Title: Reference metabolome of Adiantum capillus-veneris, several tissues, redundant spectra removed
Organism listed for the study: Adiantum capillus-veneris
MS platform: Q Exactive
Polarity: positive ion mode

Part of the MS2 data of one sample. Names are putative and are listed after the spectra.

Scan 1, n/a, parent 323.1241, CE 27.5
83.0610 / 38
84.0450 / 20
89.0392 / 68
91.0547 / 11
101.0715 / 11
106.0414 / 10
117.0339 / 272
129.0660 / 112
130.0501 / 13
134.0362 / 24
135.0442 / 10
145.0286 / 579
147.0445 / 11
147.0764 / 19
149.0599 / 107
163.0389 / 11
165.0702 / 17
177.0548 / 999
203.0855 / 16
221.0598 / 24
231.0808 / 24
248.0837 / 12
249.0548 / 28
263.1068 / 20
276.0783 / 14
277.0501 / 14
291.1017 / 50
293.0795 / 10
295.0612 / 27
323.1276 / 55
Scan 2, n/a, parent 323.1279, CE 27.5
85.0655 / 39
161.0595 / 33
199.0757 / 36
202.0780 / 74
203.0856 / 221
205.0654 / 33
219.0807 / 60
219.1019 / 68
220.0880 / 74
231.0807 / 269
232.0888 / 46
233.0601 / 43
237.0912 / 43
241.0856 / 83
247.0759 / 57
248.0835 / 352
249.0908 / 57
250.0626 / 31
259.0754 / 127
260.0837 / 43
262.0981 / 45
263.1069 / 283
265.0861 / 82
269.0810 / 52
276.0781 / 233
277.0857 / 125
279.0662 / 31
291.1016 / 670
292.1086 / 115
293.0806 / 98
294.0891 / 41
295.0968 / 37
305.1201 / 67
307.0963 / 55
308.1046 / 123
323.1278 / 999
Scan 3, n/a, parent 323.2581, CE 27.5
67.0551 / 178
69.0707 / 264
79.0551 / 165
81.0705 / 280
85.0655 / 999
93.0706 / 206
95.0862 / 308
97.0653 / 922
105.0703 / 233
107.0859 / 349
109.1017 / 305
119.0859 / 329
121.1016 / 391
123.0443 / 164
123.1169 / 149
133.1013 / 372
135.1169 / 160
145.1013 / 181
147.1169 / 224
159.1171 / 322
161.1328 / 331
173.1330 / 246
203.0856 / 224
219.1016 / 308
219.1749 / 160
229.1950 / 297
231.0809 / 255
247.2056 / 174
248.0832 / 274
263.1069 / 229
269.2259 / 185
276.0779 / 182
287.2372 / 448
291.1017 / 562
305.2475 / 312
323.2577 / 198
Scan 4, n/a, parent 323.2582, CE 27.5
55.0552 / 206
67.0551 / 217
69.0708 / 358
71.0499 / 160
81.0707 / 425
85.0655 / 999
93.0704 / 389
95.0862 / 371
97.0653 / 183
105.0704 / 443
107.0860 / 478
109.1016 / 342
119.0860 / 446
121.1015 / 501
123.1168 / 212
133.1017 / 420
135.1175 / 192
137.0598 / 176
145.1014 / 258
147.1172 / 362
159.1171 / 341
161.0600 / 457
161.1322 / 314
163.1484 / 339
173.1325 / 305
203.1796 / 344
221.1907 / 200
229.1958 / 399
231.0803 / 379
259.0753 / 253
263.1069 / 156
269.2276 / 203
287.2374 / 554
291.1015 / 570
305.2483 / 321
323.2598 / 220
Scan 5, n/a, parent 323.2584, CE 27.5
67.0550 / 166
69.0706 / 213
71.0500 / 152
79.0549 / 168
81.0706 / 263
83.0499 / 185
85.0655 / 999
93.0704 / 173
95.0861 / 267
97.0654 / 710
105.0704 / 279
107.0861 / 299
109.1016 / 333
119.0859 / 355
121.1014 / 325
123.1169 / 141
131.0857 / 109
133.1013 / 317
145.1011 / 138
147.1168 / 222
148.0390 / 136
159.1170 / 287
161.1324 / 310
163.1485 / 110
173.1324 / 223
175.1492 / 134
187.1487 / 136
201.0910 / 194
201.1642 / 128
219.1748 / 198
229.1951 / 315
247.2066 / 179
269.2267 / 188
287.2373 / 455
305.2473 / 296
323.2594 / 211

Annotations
1 (323.1241): C15H19N2O6+; most likely C15H18N2O6 as [M+H]+. No structure assigned. Likely class: Carboxylic acids and derivatives. Estimated probability 0.97.
Fragment ions: m/z 323.1276 precursor; m/z 177.0548 C10H9O3+; m/z 149.0599 C9H9O2+; m/z 145.0286 C9H5O2+; m/z 129.0660 C5H9N2O2+; m/z 117.0339 C8H5O+; m/z 89.0392 C7H5+
2 (323.1279): Ion formula C20H19O4+; adduct and structure open.
Fragment ions: m/z 323.1278 precursor; m/z 308.1046 C19H16O4+•; m/z 307.0963 C19H15O4+; m/z 295.0968 C18H15O4+; m/z 293.0806 C18H13O4+; m/z 291.1016 C19H15O3+; m/z 279.0662 C17H11O4+; m/z 277.0857 C18H13O3+; m/z 276.0781 C18H12O3+•; m/z 269.0810 C16H13O4+; m/z 265.0861 C17H13O3+; m/z 263.1069 C18H15O2+; m/z 259.0754 C18H11O2+; m/z 249.0908 C17H13O2+; m/z 248.0835 C17H12O2+•; m/z 247.0759 C17H11O2+; m/z 241.0856 C15H13O3+; m/z 237.0912 C16H13O2+; m/z 233.0601 C16H9O2+; m/z 231.0807 C17H11O+; m/z 220.0880 C16H12O+•; m/z 219.1019 C13H15O3+; m/z 219.0807 C16H11O+; m/z 205.0654 C15H9O+; m/z 203.0856 C16H11+; m/z 202.0780 C16H10+•; m/z 199.0757 C13H11O2+; m/z 161.0595 C10H9O2+; m/z 85.0655 C5H9O+
3 (323.2581): Ion formula C20H35O3+; adduct and structure open.
Fragment ions: m/z 323.2577 precursor; m/z 305.2475 C20H33O2+; m/z 287.2372 C20H31O+; m/z 247.2056 C17H27O+; m/z 229.1950 C17H25+; m/z 219.1749 C15H23O+; m/z 173.1330 C13H17+; m/z 161.1328 C12H17+; m/z 159.1171 C12H15+; m/z 147.1169 C11H15+; m/z 145.1013 C11H13+; m/z 135.1169 C10H15+; m/z 133.1013 C10H13+; m/z 123.1169 C9H15+; m/z 123.0443 C7H7O2+; m/z 121.1016 C9H13+; m/z 119.0859 C9H11+; m/z 109.1017 C8H13+; m/z 107.0859 C8H11+; m/z 105.0703 C8H9+; m/z 97.0653 C6H9O+; m/z 95.0862 C7H11+; m/z 93.0706 C7H9+; m/z 85.0655 C5H9O+; m/z 81.0705 C6H9+; m/z 79.0551 C6H7+; m/z 69.0707 C5H9+; m/z 67.0551 C5H7+
4 (323.2582): Ion formula C20H35O3+; adduct and structure open.
Fragment ions: m/z 323.2598 precursor; m/z 305.2483 C20H33O2+; m/z 287.2374 C20H31O+; m/z 269.2276 C20H29+; m/z 229.1958 C17H25+; m/z 221.1907 C15H25O+; m/z 203.1796 C15H23+; m/z 173.1325 C13H17+; m/z 163.1484 C12H19+; m/z 161.1322 C12H17+; m/z 159.1171 C12H15+; m/z 147.1172 C11H15+; m/z 145.1014 C11H13+; m/z 137.0598 C8H9O2+; m/z 135.1175 C10H15+; m/z 133.1017 C10H13+; m/z 123.1168 C9H15+; m/z 121.1015 C9H13+; m/z 119.0860 C9H11+; m/z 109.1016 C8H13+; m/z 107.0860 C8H11+; m/z 105.0704 C8H9+; m/z 97.0653 C6H9O+; m/z 95.0862 C7H11+; m/z 93.0704 C7H9+; m/z 85.0655 C5H9O+; m/z 81.0707 C6H9+; m/z 71.0499 C4H7O+; m/z 69.0708 C5H9+; m/z 67.0551 C5H7+; m/z 55.0552 C4H7+
5 (323.2584): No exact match. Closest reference: a known compound, CC1CCC2(CO)C(C(=O)O)=CCCC2C1(C)CCC(CO)CCO ([M+H-2H2O]+ 319.2268), shifted by +4.0313 (+H4). That gives C20H35O3+. The scaffold is a hypothesis.
Fragment ions: m/z 323.2594 precursor; m/z 305.2473 C20H33O2+; m/z 287.2373 C20H31O+; m/z 229.1951 C17H25+; m/z 175.1492 C13H19+; m/z 173.1324 C13H17+; m/z 163.1485 C12H19+; m/z 161.1324 C12H17+; m/z 159.1170 C12H15+; m/z 147.1168 C11H15+; m/z 145.1011 C11H13+; m/z 133.1013 C10H13+; m/z 131.0857 C10H11+; m/z 123.1169 C9H15+; m/z 121.1014 C9H13+; m/z 119.0859 C9H11+; m/z 109.1016 C8H13+; m/z 107.0861 C8H11+; m/z 105.0704 C8H9+; m/z 97.0654 C6H9O+; m/z 95.0861 C7H11+; m/z 93.0704 C7H9+; m/z 85.0655 C5H9O+; m/z 83.0499 C5H7O+; m/z 81.0706 C6H9+; m/z 79.0549 C6H7+; m/z 71.0500 C4H7O+; m/z 69.0706 C5H9+; m/z 67.0550 C5H7+
